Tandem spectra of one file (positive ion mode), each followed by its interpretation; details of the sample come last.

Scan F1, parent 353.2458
{143.0855, 999} [C11H11+]  {145.1002, 872} [C11H13+]  {157.1013, 769} [C12H13+]  {169.1013, 590} [C13H13+]  {171.1162, 552} [C13H15+]  {183.1170, 823} [C14H15+]
{185.1329, 567} [C14H17+]  {209.1326, 925} [C16H17+]  {225.1619, 637}  {235.1482, 849} [C18H19+]  {245.1540, 610} [C16H21O2+]  {253.1591, 560} [C18H21O+]
{271.1689, 559} [C18H23O2+ (loss of C6H10)]  {297.1842, 803} [C20H25O2+ (loss of C4H8)]
Annotation?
The ion is C24H33O2+. Class: Steroids and steroid derivatives. Confidence 1.00. RT 296 s.

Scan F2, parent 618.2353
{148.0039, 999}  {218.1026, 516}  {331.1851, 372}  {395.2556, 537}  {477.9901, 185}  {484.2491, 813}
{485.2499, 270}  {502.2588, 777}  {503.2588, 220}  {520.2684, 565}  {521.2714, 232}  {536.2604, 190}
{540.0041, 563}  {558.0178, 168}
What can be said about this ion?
Ion C26H45NNaO10S2+, likely [M+Na]+ of C26H45NO10S2; structure open. Class: Steroids and steroid derivatives. Confidence 0.96. RT 232 s.
Ranked candidates for C26H45NO10S2 [M+Na]+: 0.08 3-Sulfocholyltaurine, CC(CCC(=O)NCCS(=O)(=O)O)C1CCC2C3C(O)CC4CC(OS(=O)(=O)O)CCC4(C)C3CC(O)C12C; 0.03 CC(CCC(=O)NCCS(=O)(=O)O)C1CCC2C3C(OS(=O)(=O)O)CC4CC(O)CCC4(C)C3CC(O)C12C; 0.89 other

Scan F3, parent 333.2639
{81.0703, 423} [C6H9+]  {93.0697, 448} [C7H9+]  {95.0857, 999} [C7H11+]  {97.0632, 399}  {107.0862, 621} [C8H11+]  {109.1004, 900} [C8H13+]
{121.1014, 984} [C9H13+]  {133.1001, 567}  {135.1163, 583} [C10H15+]  {145.1003, 368} [C11H13+]  {147.1155, 438}  {187.1478, 397}
{261.2200, 965} [C18H29O+ (loss of H8O4)]  {279.2332, 451} [C18H31O2+ (loss of 3 H2O)]
Annotation?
The ion is C18H37O5+. Class: Fatty Acyls. Confidence 0.98. RT 282 s.

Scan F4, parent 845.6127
{115.0749, 59} [C6H11O2+]  {135.1174, 55} [C10H15+]  {159.1170, 102} [C12H15+]  {161.1317, 68} [C12H17+]  {319.2393, 71}  {327.2322, 49} [C22H31O2+]
{337.2513, 204} [C24H33O+]  {338.2528, 62}  {355.2628, 141} [C24H35O2+]  {357.2799, 52} [C24H37O2+]  {369.2787, 999} [C25H37O2+]  {370.2817, 255}
{387.2886, 595} [C25H39O3+]  {388.2904, 204}
What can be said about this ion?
The ion is C50H85O10+. Confidence 0.99. RT 336 s.
Ranked candidates for C25H42O5 [2M+H]+: 0.30 Cholic Acid, Methyl Ester, COC(=O)CCC(C)C1CCC2C3C(O)CC4CC(O)CCC4(C)C3CC(O)C12C; 0.04 COC(=O)CCC(C)C1CC(O)C2C3C(O)CC4CC(O)CCC4(C)C3CCC12C; 0.03 COC(=O)CCC(C)C1CCC2C3CCC4(O)CC(O)CCC4(C)C3CC(O)C12C; 0.63 other

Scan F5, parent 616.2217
{148.0044, 639} [C2H7NNaO3S+]  {375.2297, 78}  {393.2388, 696}  {394.2450, 165}  {395.2541, 75} [C24H36NaO3+]  {411.2504, 711} [C24H36NaO4+]
{412.2542, 179}  {482.2350, 109}  {500.2414, 179}  {518.2545, 463} [C26H41NNaO6S+ (loss of H2O4S)]  {519.2561, 162}  {534.2179, 126}
{536.2638, 999} [C26H43NNaO7S+ (loss of SO3)]  {537.2679, 313}
What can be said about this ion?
Ion C26H43NNaO10S2+, likely [M+Na]+ of C26H43NO10S2; structure open. Class: Steroids and steroid derivatives. Confidence 0.95. RT 231 s.
Ranked candidates for C26H43NO10S2 [M+Na]+: 0.07 CC(CCC(=O)NCCS(=O)(=O)O)C1CCC2C3C(=O)CC4CC(OS(=O)(=O)O)CCC4(C)C3CC(O)C12C (in silico); 0.04 CC(CCC(=O)NCCS(=O)(=O)O)C1CCC2C3C(OS(=O)(=O)O)CC4CC(=O)CCC4(C)C3CC(O)C12C (in silico); 0.89 other

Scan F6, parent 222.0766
{116.0488, 192} [C8H6N+]  {117.0552, 55} [C5H9O3+]  {123.0451, 40} [C7H7O2+ (loss of C4H5NO2)]  {134.0603, 173} [C8H8NO+ (loss of C3H4O3)]  {144.0448, 448} [C9H6NO+ (loss of C2H6O3)]  {148.0416, 81}
{160.0797, 51}  {162.0555, 999} [C9H8NO2+ (loss of C2H4O2)]  {163.0578, 158}
Best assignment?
Ion C11H12NO4+, likely [M+H]+ of C11H11NO4; structure open. Class: Indoles and derivatives. Confidence 0.94. RT 183 s.
Ranked candidates for C11H11NO4 [M+H]+: 0.11 Methyl 5-hydroxyoxindole-3-acetate, COC(=O)CC1C(=O)Nc2ccc(O)cc21; 0.05 3,5-dihydroxy-3-(2-oxopropyl)-1H-indol-2-one, CC(=O)CC1(O)C(=O)Nc2ccc(O)cc21; 0.84 other

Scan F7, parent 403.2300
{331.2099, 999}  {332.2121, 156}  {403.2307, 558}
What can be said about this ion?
Ion C18H36NaO8+, likely [M+Na]+ of C18H36O8; structure open. Confidence 0.96. RT 253 s.
Ranked candidates for C18H36O8 [M+Na]+: 0.24 CCC(C)COCCOCCOCCOCCOCCOCCC(=O)O; 0.23 CC(O)COC(C)COC(C)COC(C)COC(C)COCCC(=O)O; 0.04 CCCCCOCCOCCOCCOCCOCCOCCC(=O)O; 0.49 other

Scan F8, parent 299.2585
{91.0549, 256} [C7H7+]  {93.0704, 463} [C7H9+]  {95.0852, 999} [C7H11+]  {97.0644, 264} [C6H9O+]  {97.1014, 599} [C7H13+]  {105.0695, 693} [C8H9+]
{107.0859, 519} [C8H11+]  {109.1009, 661} [C8H13+]  {119.0851, 703} [C9H11+]  {121.1019, 512} [C9H13+]  {123.1154, 325}  {133.1017, 596} [C10H13+]
{135.1169, 327} [C10H15+]  {147.1179, 294} [C11H15+]
Best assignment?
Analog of heptadeca-6,16-diene-1,2,4-triol (C=CCCCCCCCCC=CCC(O)CC(O)CO); mass difference +14.0157, +CH2. So [M+H]+ of C18H34O3. The link is tentative. RT 403 s.

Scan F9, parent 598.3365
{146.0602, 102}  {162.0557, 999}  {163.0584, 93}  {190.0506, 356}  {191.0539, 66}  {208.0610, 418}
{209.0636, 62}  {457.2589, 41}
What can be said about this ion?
No confident match or formula. RT 331 s.

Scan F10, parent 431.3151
{107.0862, 418} [C8H11+]  {119.0846, 243} [C9H11+]  {133.1014, 214} [C10H13+]  {145.1016, 407} [C11H13+]  {157.1002, 228}  {159.1164, 299} [C12H15+]
{161.1327, 303} [C12H17+]  {213.1644, 330} [C16H21+]  {227.1772, 298}  {241.1947, 216} [C18H25+]  {255.2102, 215} [C19H27+]  {413.3054, 999} [C27H41O3+ (loss of H2O)]
{414.3063, 238}  {429.2715, 259}
Which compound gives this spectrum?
The ion is C27H43O4+. Class: Steroids and steroid derivatives. Confidence 1.00. RT 285 s.

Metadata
Organism: Mus musculus
MS platform: maXis
Sample: material: feces; treatment stage: Treatment; method: C18 reverse phase, positive ESI LC-MS/MS; time: day of treatment: d2; treatment: drinking water only (control)
